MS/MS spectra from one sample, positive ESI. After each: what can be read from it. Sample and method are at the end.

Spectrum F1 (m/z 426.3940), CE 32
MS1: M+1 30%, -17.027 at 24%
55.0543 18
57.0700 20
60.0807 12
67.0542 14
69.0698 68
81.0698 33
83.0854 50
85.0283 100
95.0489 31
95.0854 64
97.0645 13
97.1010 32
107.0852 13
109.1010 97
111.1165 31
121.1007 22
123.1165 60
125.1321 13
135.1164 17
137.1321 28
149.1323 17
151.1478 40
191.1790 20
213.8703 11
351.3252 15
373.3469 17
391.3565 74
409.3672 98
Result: Ion C26H52NO3+, likely [M+NH4]+ of C26H48O3; structure open. Estimated probability 0.96. Retention time: 6.0 min.
Fragment ions: 409.3672 = C26H49O3+ (NH3 lost); 391.3565 = C26H47O2+ (H2O + NH3 lost); 373.3469 = C26H45O+ (2 H2O + NH3 lost); 351.3252 = C23H43O2+ (C3H9NO lost); 191.1790 = C14H23+; 151.1478 = C11H19+; 149.1323 = C11H17+; 137.1321 = C10H17+; 135.1164 = C10H15+; 125.1321 = C9H17+; 111.1165 = C8H15+; 109.1010 = C8H13+; 107.0852 = C8H11+; 97.1010 = C7H13+; 97.0645 = C6H9O+; 95.0854 = C7H11+; 95.0489 = C6H7O+; 85.0283 = C4H5O2+; 83.0854 = C6H11+; 81.0698 = C6H9+; 69.0698 = C5H9+; 67.0542 = C5H7+; 57.0700 = C4H9+; 55.0543 = C4H7+

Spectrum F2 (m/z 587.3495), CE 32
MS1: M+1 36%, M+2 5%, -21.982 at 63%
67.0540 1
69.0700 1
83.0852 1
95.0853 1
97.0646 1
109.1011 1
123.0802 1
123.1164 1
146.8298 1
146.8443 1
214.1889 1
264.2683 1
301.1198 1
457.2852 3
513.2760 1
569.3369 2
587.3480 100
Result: Ion C31H52N2NaO5S+, likely [M+Na]+ of C31H52N2O5S; structure open. This ion alone may not settle the call. Estimated probability 0.92. Retention time: 6.0 min.
Fragment ions: 587.3480 = C31H52N2NaO5S+ precursor; 569.3369 = C31H50N2NaO4S+ (H2O lost); 513.2760 = C27H42N2NaO4S+ (C4H10O lost); 264.2683 = C18H34N+; 109.1011 = C8H13+; 97.0646 = C6H9O+; 95.0853 = C7H11+; 83.0852 = C6H11+; 69.0700 = C5H9+; 67.0540 = C5H7+

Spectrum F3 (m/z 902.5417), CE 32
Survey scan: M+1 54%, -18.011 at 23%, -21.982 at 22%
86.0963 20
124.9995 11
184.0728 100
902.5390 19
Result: No annotation. Retention time: 6.0 min.

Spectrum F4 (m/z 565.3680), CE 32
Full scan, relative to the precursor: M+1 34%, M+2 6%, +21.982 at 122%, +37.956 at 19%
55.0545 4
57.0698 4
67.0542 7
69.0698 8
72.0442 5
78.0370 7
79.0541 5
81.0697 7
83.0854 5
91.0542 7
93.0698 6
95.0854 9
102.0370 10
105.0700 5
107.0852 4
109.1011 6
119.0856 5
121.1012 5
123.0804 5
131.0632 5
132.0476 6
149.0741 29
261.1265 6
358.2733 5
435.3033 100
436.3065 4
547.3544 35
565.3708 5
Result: Ion C31H53N2O5S+, likely [M+H]+ of C31H52N2O5S; structure open. Likely class: Fatty Acyls. Estimated probability 0.97. Retention time: 6.0 min.
Fragment ions: 565.3708 = C31H53N2O5S+ precursor; 547.3544 = C31H51N2O4S+ (H2O lost); 435.3033 = C25H43N2O2S+ (C6H10O3 lost); 358.2733 = C23H36NO2+; 149.0741 = C5H13N2OS+; 132.0476 = C5H10NOS+; 131.0632 = C5H11N2S+; 119.0856 = C9H11+; 109.1011 = C8H13+; 107.0852 = C8H11+; 105.0700 = C8H9+; 102.0370 = C4H8NS+; 95.0854 = C7H11+; 93.0698 = C7H9+; 91.0542 = C7H7+; 83.0854 = C6H11+; 81.0697 = C6H9+; 79.0541 = C6H7+; 78.0370 = C2H8NS+; 72.0442 = C3H6NO+; 69.0698 = C5H9+; 67.0542 = C5H7+; 55.0545 = C4H7+
Structure candidates for C31H52N2O5S [M+H]+, most likely first: 0.15 CCCCCC=CCC=CCC=CCC=CCCCC(=O)SCCNC(=O)CCNC(=O)C(O)C(C)(C)CO (in silico); 0.85 other

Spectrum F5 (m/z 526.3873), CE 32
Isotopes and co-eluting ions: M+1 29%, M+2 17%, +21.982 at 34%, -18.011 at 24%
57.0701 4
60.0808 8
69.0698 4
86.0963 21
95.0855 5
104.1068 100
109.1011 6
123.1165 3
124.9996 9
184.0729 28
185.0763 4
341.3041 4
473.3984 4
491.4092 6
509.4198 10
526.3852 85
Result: Ion C26H57NO7P+, likely [M+H]+ of C26H56NO7P; structure open. Estimated probability 0.91. Retention time: 6.1 min.
Fragment ions: 526.3852 = C26H57NO7P+ precursor; 184.0729 = C5H15NO4P+; 124.9996 = C2H6O4P+; 109.1011 = C8H13+; 104.1068 = C5H14NO+; 95.0855 = C7H11+; 86.0963 = C5H12N+; 60.0808 = C3H10N+
Structure candidates for C26H56NO7P [M+H]+, most likely first: 0.14 CCCCCCCCCCCCCCCCOCC(COP(=O)([O-])OCC[N+](C)(C)C)OCCO (in silico); 0.10 1-O-(1-hydroxyoctadecyl)-glycero-3-phosphocholine, CCCCCCCCCCCCCCCCCC(O)OCC(O)COP(=O)([O-])OCC[N+](C)(C)C; 0.09 CCCCCCCCCCCCCCC(CCOCC(O)COP(=O)([O-])OCC[N+](C)(C)C)OC; 0.04 CCCCCCCCCCCCCCCCOCCOCC(O)COP(=O)([O-])OCC[N+](C)(C)C (in silico); 0.63 other

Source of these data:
Sample origin: Mus musculus
Acquired on: Thermo Q Exactive HF hybrid Orbitrap
Run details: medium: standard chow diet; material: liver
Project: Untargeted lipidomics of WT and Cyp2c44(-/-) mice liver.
